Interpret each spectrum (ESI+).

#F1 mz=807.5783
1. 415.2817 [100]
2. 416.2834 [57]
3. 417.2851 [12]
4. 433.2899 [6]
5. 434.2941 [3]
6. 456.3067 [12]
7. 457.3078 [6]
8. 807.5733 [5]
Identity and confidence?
The ion is C48H80NaO8+. It comes off at 20.3 min.

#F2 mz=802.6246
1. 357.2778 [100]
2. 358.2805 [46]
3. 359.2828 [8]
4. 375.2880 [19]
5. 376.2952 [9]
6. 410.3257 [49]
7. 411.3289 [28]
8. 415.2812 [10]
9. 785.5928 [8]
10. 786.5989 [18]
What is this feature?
The ion is C48H84NO8+. This ion alone may not settle the call. It comes off at 20.4 min.
Peak formulas, by exact mass: m/z 357.2778 C24H37O2+; m/z 375.2880 C24H39O3+; m/z 410.3257 C24H44NO4+; m/z 415.2812 C26H39O4+; m/z 785.5928 C48H81O8+

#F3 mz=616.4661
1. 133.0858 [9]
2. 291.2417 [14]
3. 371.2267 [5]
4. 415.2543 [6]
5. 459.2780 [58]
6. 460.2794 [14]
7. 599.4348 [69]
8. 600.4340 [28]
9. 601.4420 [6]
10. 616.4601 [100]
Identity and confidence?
The ion is C30H66NO11+. It comes off at 23.2 min.
Peak formulas, by exact mass: m/z 133.0858 C6H13O3+; m/z 371.2267 C16H35O9+; m/z 415.2543 C18H39O10+; m/z 459.2780 C20H43O11+; m/z 599.4348 C30H63O11+; m/z 600.4340 C29H62NO11+; m/z 616.4601 precursor

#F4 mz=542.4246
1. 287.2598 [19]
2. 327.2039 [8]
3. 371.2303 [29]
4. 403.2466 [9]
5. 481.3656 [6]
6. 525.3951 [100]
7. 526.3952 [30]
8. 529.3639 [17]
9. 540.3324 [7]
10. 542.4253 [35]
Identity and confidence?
Unknown. It comes off at 25.3 min.

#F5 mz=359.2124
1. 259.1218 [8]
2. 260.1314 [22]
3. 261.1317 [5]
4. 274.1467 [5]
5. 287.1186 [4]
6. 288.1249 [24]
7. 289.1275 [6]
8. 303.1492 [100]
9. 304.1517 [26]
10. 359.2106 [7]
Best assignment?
The ion is C24H27N2O+. It comes off at 26.1 min.
Peak formulas, by exact mass: m/z 259.1218 C18H15N2+; m/z 287.1186 C19H15N2O+; m/z 303.1492 C20H19N2O+; m/z 359.2106 precursor

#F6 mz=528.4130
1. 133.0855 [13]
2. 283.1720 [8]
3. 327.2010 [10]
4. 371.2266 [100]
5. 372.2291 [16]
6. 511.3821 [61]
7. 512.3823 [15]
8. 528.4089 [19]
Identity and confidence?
Ion C26H58NO9+, likely [M+NH4]+ of C26H54O9; structure open. Class: Organooxygen compounds. It comes off at 23.3 min.
Chance of each structure for C26H54O9 [M+NH4]+: CCCCCCCCCCOCCOCCOCCOCCOCCOCCOCCOCCO (0.48); CC(C)CCCCCCCOCCOCCOCCOCCOCCOCCOCCOCCO (0.05); CCCCCC(CCC)COCCOCCOCCOCCOCCOCCOCCOCCO (0.04); none of these (0.43)
Peak formulas, by exact mass: m/z 133.0855 C6H13O3+; m/z 283.1720 C12H27O7+; m/z 327.2010 C14H31O8+; m/z 371.2266 C16H35O9+; m/z 511.3821 C26H55O9+; m/z 528.4089 precursor

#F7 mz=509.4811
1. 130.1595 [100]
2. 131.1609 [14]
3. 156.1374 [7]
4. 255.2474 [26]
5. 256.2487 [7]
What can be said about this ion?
The ion is C30H61N4O2+. It comes off at 22.9 min.
Chance of each structure for C15H30N2O [2M+H]+: 1,1-dibutyl-3-cyclohexylurea, CCCCN(CCCC)C(=O)NC1CCCCC1 (0.15); 3-cyclohexyl-1,1-bis(2-methylpropyl)urea, CC(C)CN(CC(C)C)C(=O)NC1CCCCC1 (0.05); none of these (0.80)
Peak formulas, by exact mass: m/z 130.1595 C8H20N+; m/z 156.1374 C9H18NO+

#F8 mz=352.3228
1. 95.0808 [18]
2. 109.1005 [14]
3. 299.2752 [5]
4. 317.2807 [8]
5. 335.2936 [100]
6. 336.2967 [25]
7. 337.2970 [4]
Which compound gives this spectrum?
The ion is C22H42NO2+. It comes off at 27.8 min.
Peak formulas, by exact mass: m/z 109.1005 C8H13+; m/z 317.2807 C22H37O+; m/z 335.2936 C22H39O2+

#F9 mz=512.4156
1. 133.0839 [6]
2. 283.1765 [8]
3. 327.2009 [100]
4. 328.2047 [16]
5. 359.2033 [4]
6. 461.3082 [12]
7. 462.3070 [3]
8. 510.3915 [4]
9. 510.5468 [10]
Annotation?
Unassigned. It comes off at 26.7 min.

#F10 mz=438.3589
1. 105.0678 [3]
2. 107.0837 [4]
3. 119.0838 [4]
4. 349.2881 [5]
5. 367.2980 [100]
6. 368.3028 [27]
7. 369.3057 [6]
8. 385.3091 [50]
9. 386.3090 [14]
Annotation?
The ion is C26H48NO4+. It comes off at 20.8 min.
Peak formulas, by exact mass: m/z 107.0837 C8H11+; m/z 349.2881 C26H37+; m/z 367.2980 C26H39O+; m/z 385.3091 C26H41O2+

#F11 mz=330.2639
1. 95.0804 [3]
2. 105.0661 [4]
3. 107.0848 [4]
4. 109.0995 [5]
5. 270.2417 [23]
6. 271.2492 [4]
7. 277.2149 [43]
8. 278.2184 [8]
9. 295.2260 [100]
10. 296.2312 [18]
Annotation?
The ion is C18H36NO4+. It comes off at 22.8 min.
Peak formulas, by exact mass: m/z 107.0848 C8H11+; m/z 109.0995 C8H13+; m/z 270.2417 C16H32NO2+; m/z 277.2149 C18H29O2+; m/z 295.2260 C18H31O3+

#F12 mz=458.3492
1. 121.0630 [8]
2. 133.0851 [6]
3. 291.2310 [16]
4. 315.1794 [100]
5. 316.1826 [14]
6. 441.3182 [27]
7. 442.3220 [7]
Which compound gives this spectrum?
Ion C25H48NO6+, likely [M+NH4]+ of C25H44O6; structure open. It comes off at 25.9 min.
Chance of each structure for C25H44O6 [M+NH4]+: CCCCCCC(C)(C)c1ccc(OCCOCCOCCOCCOCCO)cc1 (0.26); CCCCCCCCCc1ccc(OCCOCCOCCOCCOCCO)cc1 (0.11); CCCCCC(C)(CC)c1ccc(OCCOCCOCCOCCOCCO)cc1 (0.04); none of these (0.59)
Peak formulas, by exact mass: m/z 121.0630 C8H9O+; m/z 315.1794 C16H27O6+; m/z 441.3182 C25H45O6+

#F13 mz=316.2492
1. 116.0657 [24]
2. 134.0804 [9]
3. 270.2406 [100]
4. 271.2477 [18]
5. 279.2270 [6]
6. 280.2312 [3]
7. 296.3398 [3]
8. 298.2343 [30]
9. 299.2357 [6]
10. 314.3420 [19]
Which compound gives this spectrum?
The ion is C17H34NO4+. Class: Carboxylic acids and derivatives. It comes off at 22.3 min.
Peak formulas, by exact mass: m/z 134.0804 C5H12NO3+; m/z 270.2406 C16H32NO2+; m/z 298.2343 C17H32NO3+

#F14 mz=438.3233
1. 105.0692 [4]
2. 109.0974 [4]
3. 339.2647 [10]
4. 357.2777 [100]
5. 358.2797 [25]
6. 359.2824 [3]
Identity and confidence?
The ion is C25H44NO5+. It comes off at 23.9 min.
Peak formulas, by exact mass: m/z 339.2647 C24H35O+; m/z 357.2777 C24H37O2+

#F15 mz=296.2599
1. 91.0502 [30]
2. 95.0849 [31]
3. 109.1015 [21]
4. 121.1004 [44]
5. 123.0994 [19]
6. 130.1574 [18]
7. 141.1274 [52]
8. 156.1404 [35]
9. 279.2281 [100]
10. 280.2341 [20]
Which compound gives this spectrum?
The ion is C18H34NO2+. It comes off at 22.7 min.
Peak formulas, by exact mass: m/z 95.0849 C7H11+; m/z 109.1015 C8H13+; m/z 121.1004 C9H13+; m/z 130.1574 C8H20N+; m/z 141.1274 C9H17O+; m/z 279.2281 C18H31O2+

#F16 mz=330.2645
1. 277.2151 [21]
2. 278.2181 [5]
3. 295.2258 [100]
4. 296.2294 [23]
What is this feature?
Ion C18H36NO4+, likely [M+NH4]+ of C18H32O4; structure open. It comes off at 21.2 min.
Chance of each structure for C18H32O4 [M+NH4]+: 10,13-dioxooctadecanoic acid, CCCCCC(=O)CCC(=O)CCCCCCCCC(=O)O (0.17); CCCCCC1OC1CC1OC1CCCCCCCC(=O)O (0.06); none of these (0.77)
Peak formulas, by exact mass: m/z 277.2151 C18H29O2+; m/z 295.2258 C18H31O3+

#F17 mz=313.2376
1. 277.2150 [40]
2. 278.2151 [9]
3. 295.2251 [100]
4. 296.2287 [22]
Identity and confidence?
The ion is C18H33O4+. It comes off at 21.2 min.
Peak formulas, by exact mass: m/z 277.2150 C18H29O2+; m/z 295.2251 C18H31O3+

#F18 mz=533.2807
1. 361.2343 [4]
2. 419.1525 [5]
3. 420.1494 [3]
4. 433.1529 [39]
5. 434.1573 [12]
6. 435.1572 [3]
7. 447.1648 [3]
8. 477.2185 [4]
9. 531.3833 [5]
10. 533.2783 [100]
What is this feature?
Tentative: 2-Anilino-3-methyl-6-(dibutylamino)fluoran (C35H36N2O3, [M+H]+), c1(C)cc2c(cc1Nc1ccccc1)C1(OC(=O)c3ccccc31)c1ccc(N(CCCC)CCCC)cc1O2, or a close isomer. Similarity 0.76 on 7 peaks. It comes off at 28.4 min.
Peak formulas, by exact mass: m/z 433.1529 C28H21N2O3+; m/z 447.1648 C29H23N2O3+; m/z 477.2185 C31H29N2O3+; m/z 533.2783 precursor

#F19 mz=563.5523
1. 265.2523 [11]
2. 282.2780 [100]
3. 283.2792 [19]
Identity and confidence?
The ion is C36H71N2O2+. It comes off at 29.3 min.
Peak formulas, by exact mass: m/z 265.2523 C18H33O+; m/z 282.2780 C18H36NO+

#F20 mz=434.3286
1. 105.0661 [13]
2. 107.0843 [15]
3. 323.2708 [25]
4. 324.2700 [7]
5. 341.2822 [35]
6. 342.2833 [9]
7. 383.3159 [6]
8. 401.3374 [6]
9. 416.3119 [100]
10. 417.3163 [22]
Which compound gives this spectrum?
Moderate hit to Glycolithocholic acid, C(=O)(CCC(C)C1CCC2C3CCC4CC(O)CCC4(C)C3CCC12C)NCC(=O)O; C26H43NO4 as [M+H]+. The formula is firmer than the structure. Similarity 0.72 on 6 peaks. It comes off at 20.7 min.
Peak formulas, by exact mass: m/z 323.2708 C24H35+; m/z 341.2822 C24H37O+; m/z 416.3119 C26H42NO3+

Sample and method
Instrument: micrOTOF-Q II
Study design: Marine bacteria isolated from Brazilian waters were grown in A1 liquid medium and extracted with ethyl acetate. The design compares different isolates against a medium-only control.
Preparation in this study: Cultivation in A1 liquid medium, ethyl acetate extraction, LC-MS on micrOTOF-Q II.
Method: micrOTOF-Q II
Material: bacterial culture extract
Medium: A1 liquid medium
Extract: ethyl acetate
Run type: medium control
Project: Marine Bacteria from Sao / Brazil
Keywords: Marine, Bacteria
